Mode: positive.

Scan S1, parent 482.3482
strong (>30%): 411.2898 [C27H39O3+ (loss of H9NO3)] 429.2995 [C27H41O4+ (loss of 2 H2O + NH3)]
medium (5-30%): 81.0699 [C6H9+] 90.9769 107.0855 [C8H11+] 121.1012 [C9H13+] 126.0222 147.1174 [C11H15+] 159.1173 [C12H15+] 161.1331 [C12H17+] 171.1159 187.1479 [C14H19+] 211.1488 [C16H19+] 213.1638 [C16H21+] 227.1802 [C17H23+] 239.1787 [C18H23+] 253.1945 [C19H25+] 393.2807 412.2946 464.2820
weak (<5%): 131.0853 [C10H11+] 365.2854 [C26H37O+]
-> C27H48NO6+; most likely C27H44O6 as [M+NH4]+. No structure assigned. tR 316 s.

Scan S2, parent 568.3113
strong (>30%): 151.0756 [C9H11O2+]
medium (5-30%): 191.1069 [C12H15O2+] 254.7966 357.2416 [C23H33O3+] 453.3339 471.3462
-> C29H46NO10+; most likely C29H42O10 as [M+NH4]+. No structure assigned. tR 319 s.

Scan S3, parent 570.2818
strong (>30%): 385.2746 [C25H37O3+]
medium (5-30%): 67.0547 [C5H7+] 79.0544 [C6H7+] 81.0702 [C6H9+] 88.0395 [C3H6NO2+] 90.9766 91.0544 [C7H7+] 93.0700 [C7H9+] 95.0855 [C7H11+] 105.0700 [C8H9+] 107.0856 [C8H11+] 117.0703 [C9H9+] 119.0856 [C9H11+] 131.0855 [C10H11+] 133.1019 [C10H13+] 145.1012 [C11H13+]
weak (<5%): 69.0703 [C5H9+] 75.0967 120.9806 135.1163 [C10H15+] 220.9350
-> Ion formula C28H45NO9P+; adduct and structure open. tR 353 s.

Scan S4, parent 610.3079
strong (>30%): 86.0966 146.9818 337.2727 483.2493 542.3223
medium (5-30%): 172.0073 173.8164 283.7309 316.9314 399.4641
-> No confident match or formula. tR 356 s.

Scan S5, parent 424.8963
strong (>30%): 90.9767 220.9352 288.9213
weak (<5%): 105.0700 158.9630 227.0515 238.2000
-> No confident match or formula. tR 366 s.

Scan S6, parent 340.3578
strong (>30%): 155.1432 [C10H19O+] 340.3578 [C22H46NO+ precursor]
medium (5-30%): 80.9481 186.2218 [C12H28N+]
weak (<5%): 71.0495 [C4H7O+] 81.0701 85.1012 [C6H13+] 95.0857 [C7H11+] 101.8640 122.0950 156.1465 167.0340 198.0952 282.1374
-> Ion formula C22H46NO+; adduct and structure open. tR 384 s.

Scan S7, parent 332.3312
strong (>30%): 91.0541 [C7H7+] 136.1121 [C9H14N+] 149.0597 332.3323 [C23H42N+ precursor]
medium (5-30%): 135.0027 228.8796 240.2690 [C16H34N+ (loss of C7H8)]
weak (<5%): 57.0704 [C4H9+] 62.0127 157.9081 286.8858
-> Ion formula C23H42N+; adduct and structure open. tR 399 s.

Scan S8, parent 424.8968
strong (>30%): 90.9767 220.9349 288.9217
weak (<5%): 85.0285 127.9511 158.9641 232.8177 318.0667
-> No confident match or formula. tR 403 s.

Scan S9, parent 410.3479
strong (>30%): 89.0598 90.9766 133.0863
medium (5-30%): 57.0703 [C4H9+] 71.0859 [C5H11+] 85.1013 [C6H13+] 104.1073 119.8978 234.7340 239.1489 [C10H23O6+] 253.9643 254.1103 393.3218 [C21H45O6+ (loss of NH3)]
-> C21H48NO6+; most likely C21H44O6 as [M+NH4]+. No structure assigned. tR 403 s.
Ranked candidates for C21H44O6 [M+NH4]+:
- 0.56 2-[2-[2-[2-(2-undecoxyethoxy)ethoxy]ethoxy]ethoxy]ethanol, CCCCCCCCCCCOCCOCCOCCOCCOCCO
- 0.06 CC(C)CCCCCCCCOCCOCCOCCOCCOCCO
- 0.05 CCCCCCCC(C)CCOCCOCCOCCOCCOCCO
- 0.05 CCC(C)CCCCCCCOCCOCCOCCOCCOCCO
- 0.28 other

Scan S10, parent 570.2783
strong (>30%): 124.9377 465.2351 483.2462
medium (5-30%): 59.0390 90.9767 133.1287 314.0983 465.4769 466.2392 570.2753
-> No annotation. tR 407 s.

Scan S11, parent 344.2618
strong (>30%): 240.2680 [C16H34N+] 344.2614 [C19H38NO2S+ precursor]
medium (5-30%): 55.0143 55.0546 [C4H7+] 56.9416 69.0703 [C5H9+] 81.0701 [C6H9+] 83.0854 [C6H11+] 89.0598 90.9766 95.0856 [C7H11+] 109.1014 [C8H13+] 111.1167 [C8H15+] 123.1177 [C9H15+] 140.0680 298.2563 [C18H36NS+ (loss of CH2O2)] 327.2335
-> C19H38NO2S+; most likely C19H37NO2S as [M+H]+. No structure assigned. Likely class: Carboxylic acids and derivatives. tR 432 s.
Ranked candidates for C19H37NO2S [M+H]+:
- 0.18 CCCCCCCCCCCCCCCC1NC(C(=O)O)CS1 (in silico)
- 0.82 other
